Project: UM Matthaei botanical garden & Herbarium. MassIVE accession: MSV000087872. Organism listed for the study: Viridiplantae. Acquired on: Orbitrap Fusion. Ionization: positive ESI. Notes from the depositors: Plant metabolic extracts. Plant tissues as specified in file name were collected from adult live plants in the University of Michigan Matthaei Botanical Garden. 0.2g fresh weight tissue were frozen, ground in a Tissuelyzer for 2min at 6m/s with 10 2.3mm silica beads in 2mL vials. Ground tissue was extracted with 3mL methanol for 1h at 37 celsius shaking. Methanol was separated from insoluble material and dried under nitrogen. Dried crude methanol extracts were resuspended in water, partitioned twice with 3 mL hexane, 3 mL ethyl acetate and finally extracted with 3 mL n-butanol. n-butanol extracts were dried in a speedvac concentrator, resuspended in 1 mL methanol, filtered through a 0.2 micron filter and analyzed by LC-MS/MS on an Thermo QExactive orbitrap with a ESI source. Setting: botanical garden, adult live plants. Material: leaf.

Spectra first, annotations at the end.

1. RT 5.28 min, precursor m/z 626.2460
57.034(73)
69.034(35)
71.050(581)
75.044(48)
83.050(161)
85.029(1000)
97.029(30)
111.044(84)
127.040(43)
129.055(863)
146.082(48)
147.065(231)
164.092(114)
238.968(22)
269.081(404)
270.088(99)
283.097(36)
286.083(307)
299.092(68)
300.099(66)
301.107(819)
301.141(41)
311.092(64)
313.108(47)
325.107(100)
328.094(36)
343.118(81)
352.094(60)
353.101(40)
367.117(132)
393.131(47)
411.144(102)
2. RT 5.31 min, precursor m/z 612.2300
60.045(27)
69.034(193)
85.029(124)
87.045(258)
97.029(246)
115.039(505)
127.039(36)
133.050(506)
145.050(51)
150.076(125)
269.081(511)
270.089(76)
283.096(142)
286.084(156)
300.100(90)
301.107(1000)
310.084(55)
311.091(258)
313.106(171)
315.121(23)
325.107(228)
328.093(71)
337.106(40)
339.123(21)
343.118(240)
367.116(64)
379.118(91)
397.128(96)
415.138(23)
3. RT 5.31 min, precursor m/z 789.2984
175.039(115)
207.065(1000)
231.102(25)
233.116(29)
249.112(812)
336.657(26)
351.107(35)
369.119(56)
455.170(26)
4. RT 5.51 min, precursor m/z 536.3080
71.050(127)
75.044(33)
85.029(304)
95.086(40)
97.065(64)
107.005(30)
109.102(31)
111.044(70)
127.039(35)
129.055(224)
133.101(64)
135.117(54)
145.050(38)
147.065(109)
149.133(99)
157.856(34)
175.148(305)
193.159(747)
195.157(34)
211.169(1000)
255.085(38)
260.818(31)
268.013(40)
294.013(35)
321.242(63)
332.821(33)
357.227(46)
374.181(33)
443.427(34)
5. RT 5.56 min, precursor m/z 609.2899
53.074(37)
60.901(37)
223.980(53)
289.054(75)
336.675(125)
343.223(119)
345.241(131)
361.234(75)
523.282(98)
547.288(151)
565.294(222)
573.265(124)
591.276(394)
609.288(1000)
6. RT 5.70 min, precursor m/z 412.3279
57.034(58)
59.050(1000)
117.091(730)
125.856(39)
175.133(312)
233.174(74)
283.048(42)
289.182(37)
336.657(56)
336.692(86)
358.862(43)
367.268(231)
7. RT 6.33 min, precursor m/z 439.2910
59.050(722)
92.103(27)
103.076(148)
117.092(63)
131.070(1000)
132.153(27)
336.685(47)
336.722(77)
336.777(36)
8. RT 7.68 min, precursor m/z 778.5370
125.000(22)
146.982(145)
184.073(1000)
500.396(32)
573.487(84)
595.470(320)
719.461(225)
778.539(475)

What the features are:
1 (626.2460): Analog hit: Hexopyranoside, 3,4-dimethoxyphenyl 6-O-(6-deoxy-alpha-L-mannopyranosyl)- | COc1ccc(OC2OC(COC3OC(C)C(O)C(O)C3O)C(O)C(O)C2O)cc1OC | [M+NH4]+ | delta +146.0368 | +C9H6O2. That gives C29H36O14 ([M+NH4]+). The scaffold is a hypothesis.
Peak assignments: 57.034 C3H5O+; 69.034 C4H5O+; 71.050 C4H7O+; 75.044 C3H7O2+; 83.050 C5H7O+; 85.029 C4H5O2+; 97.029 C5H5O2+; 111.044 C6H7O2+; 127.040 C6H7O3+; 129.055 C6H9O3+; 146.082 C6H12NO3+; 147.065 C6H11O4+; 164.092 C6H14NO4+; 269.081 C16H13O4+; 286.083 C16H14O5+•; 301.107 C17H17O5+; 313.108 C18H17O5+; 325.107 C19H17O5+; 343.118 C19H19O6+
2 (612.2300): Ion C28H38NO14+, likely [M+NH4]+ of C28H34O14; structure open. (p = 0.97).
Peak assignments: 69.034 C4H5O+; 85.029 C4H5O2+; 87.045 C4H7O2+; 97.029 C5H5O2+; 115.039 C5H7O3+; 133.050 C5H9O4+; 145.050 C6H9O4+; 150.076 C5H12NO4+; 269.081 C16H13O4+; 283.096 C17H15O4+; 286.084 C16H14O5+•; 301.107 C17H17O5+; 311.091 C18H15O5+; 313.106 C18H17O5+; 325.107 C19H17O5+; 343.118 C19H19O6+
3 (789.2984): Ion formula C39H49O17+; adduct and structure open.
Peak assignments: 175.039 C10H7O3+; 207.065 C11H11O4+; 249.112 C14H17O4+; 369.119 C17H21O9+
4 (536.3080): Ion C25H46NO11+, likely [M+NH4]+ of C25H42O11; structure open.
Peak assignments: 71.050 C4H7O+; 85.029 C4H5O2+; 97.065 C6H9O+; 111.044 C6H7O2+; 129.055 C6H9O3+; 133.101 C10H13+; 135.117 C10H15+; 147.065 C6H11O4+; 149.133 C11H17+; 175.148 C13H19+; 193.159 C13H21O+; 211.169 C13H23O2+; 321.242 C20H33O3+; 357.227 C19H33O6+
5 (609.2899): Ion C29H46NaO12+, likely [M+Na]+ of C29H46O12; structure open.
Peak assignments: 223.980 C5H4O10+•; 289.054 C9H14NaO9+; 343.223 C20H32NaO3+; 345.241 C20H34NaO3+; 547.288 C28H44NaO9+; 591.276 C29H44NaO11+; 609.288 C29H46NaO12+ (precursor)
6 (412.3279): Ion C20H46NO7+, likely [M+NH4]+ of C20H42O7; structure open. Likely class: Organooxygen compounds.
Peak assignments: 57.034 C3H5O+; 59.050 C3H7O+; 117.091 C6H13O2+; 175.133 C9H19O3+
Candidates for C20H42O7 [M+NH4]+, with the chance of each: CCOC(C)COC(C)COC(C)COC(C)COC(C)COC(C)CO: 0.24; CCOCC(C)OCC(C)OCC(C)OCC(C)OCC(C)OCC(C)O: 0.20; not listed: 0.56
7 (439.2910): Ion C21H43O9+, likely [M+H]+ of C21H42O9; structure open.
Peak assignments: 59.050 C3H7O+; 103.076 C5H11O2+; 117.092 C6H13O2+; 131.070 C6H11O3+
Candidates for C21H42O9 [M+H]+, with the chance of each: CC(O)COC(C)COC(C)COC(C)COC(C)COC(C)COC(C)C(=O)O (in silico): 0.17; CC(O)COC(C)COC(C)COC(C)COC(C)COC(C)COCCC(=O)O: 0.08; not listed: 0.75
8 (778.5370): Ion formula C42H78NNaO8P+; adduct and structure open. (p = 0.97).
Peak assignments: 146.982 C2H5NaO4P+; 719.461 C39H69NaO8P+; 778.539 C42H78NNaO8P+ (precursor)
